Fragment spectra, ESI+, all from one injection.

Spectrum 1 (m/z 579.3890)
top [over 50%] | 177.055 [C10H9O3+]
high [20 to 50%] | 145.028 [C9H5O2+] 324.238 561.378 [C33H53O7+]
mid [5 to 20%] | 278.230
low [up to 5%] | 117.033 [C8H5O+] 256.265 519.321 533.493 538.390 561.444
Call: Likely formula C33H54O8 ([M+H]+, ion C33H55O8+). Estimated probability 0.95. Elutes at 8.7 min.
Ranked candidates for C33H54O8 [M+H]+: 0.20 COc1cc(C=CC(=O)OCCCCCCCCCCCCCCCCCCCC(=O)OCC(O)CO)ccc1O (in silico); 0.80 something else

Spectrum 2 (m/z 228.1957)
top [over 50%] | 67.054 [C5H7+] 81.069 [C6H9+] 95.085 [C7H11+] 109.099
high [20 to 50%] | 55.057 79.055 [C6H7+] 83.085 [C6H11+] 91.055 [C7H7+] 93.070 [C7H9+] 107.082 175.144
mid [5 to 20%] | 69.070 [C5H9+] 97.098 119.083
Call: The ion is C13H26NO2+. Estimated probability 1.00. Elutes at 9.0 min.

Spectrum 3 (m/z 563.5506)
top [over 50%] | 247.243 [C18H31+] 265.253 [C18H33O+] 282.280 [C18H36NO+]
high [20 to 50%] | 81.072 83.087 95.087 [C7H11+] 97.102 [C7H13+] 109.103 [C8H13+] 114.093 [C6H12NO+] 121.103 [C9H13+] 128.109 [C7H14NO+] 135.118 [C10H15+] 149.134 [C11H17+] 163.150 [C12H19+]
Call: The ion is C36H71N2O2+. Estimated probability 1.00. Elutes at 8.8 min.

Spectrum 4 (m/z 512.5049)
top [over 50%] | 512.504 [C32H66NO3+ precursor]
high [20 to 50%] | 256.265 [C16H34NO+] 283.264 [C18H35O2+]
low [up to 5%] | 71.087 88.078 102.091 [C5H12NO+] 228.232 274.276 [C16H36NO2+]
Call: The ion is C32H66NO3+. Estimated probability 0.99. Elutes at 9.0 min.

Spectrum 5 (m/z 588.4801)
top [over 50%] | 570.471 [C33H64NO6+]
high [20 to 50%] | 552.463 [C33H62NO5+] 588.489 [C33H66NO7+ precursor]
mid [5 to 20%] | 189.167 207.174 [C14H23O+] 253.176 264.273 265.251 282.280 [C18H36NO+] 300.291 [C18H38NO2+] 305.268 [C17H37O4+] 534.452 [C33H60NO4+] 552.489 570.419
Call: Likely formula C33H65NO7 ([M+H]+, ion C33H66NO7+). Estimated probability 0.95. Elutes at 9.0 min.

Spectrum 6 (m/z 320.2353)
top [over 50%] | 67.056 [C5H7+] 69.072 77.040 [C6H5+] 79.055 [C6H7+] 81.071 [C6H9+] 83.087 [C6H11+] 91.054 [C7H7+] 93.073 95.086 [C7H11+]
high [20 to 50%] | 55.055 [C4H7+] 105.071 [C8H9+] 107.084 [C8H11+] 121.100
mid [5 to 20%] | 86.098 [C5H12N+]
Call: The ion is C18H35KNO+. Another ion of the same compound would help confirm this. Estimated probability 0.93. Elutes at 8.8 min.

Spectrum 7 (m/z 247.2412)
top [over 50%] | 79.055 [C6H7+] 93.069 [C7H9+] 95.086 [C7H11+] 107.087 [C8H11+] 135.117 [C10H15+]
high [20 to 50%] | 67.055 [C5H7+] 77.041 81.070 [C6H9+] 91.055 [C7H7+] 121.101 [C9H13+] 247.239
mid [5 to 20%] | 109.101 [C8H13+] 149.133 [C11H17+] 177.161
Call: The ion is C18H31+. Estimated probability 1.00. Elutes at 8.8 min.

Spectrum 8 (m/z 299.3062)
top [over 50%] | 69.071 [C5H9+] 83.086 [C6H11+] 265.253 282.279 [C18H36NO+]
high [20 to 50%] | 55.057 81.071 [C6H9+] 95.087 [C7H11+] 97.101 [C7H13+] 109.102 [C8H13+] 114.091 [C6H12NO+] 121.101 [C9H13+] 135.118 [C10H15+] 149.134 [C11H17+] 247.238
Call: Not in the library, but it fragments like FA 18:1 amide offset by +17.0265 = +H3N. Ion formula C18H39N2O+. Reads as ammonia added, most simply the ammonium adduct of the same compound. Elutes at 8.8 min.

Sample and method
Source given for the study: unidentified soil organisms
Instrument: TripleTOF 5600
Method: positive mode, TripleTOF 5600
Material: soil
Project: Nitrogen deposition soil samples
Repository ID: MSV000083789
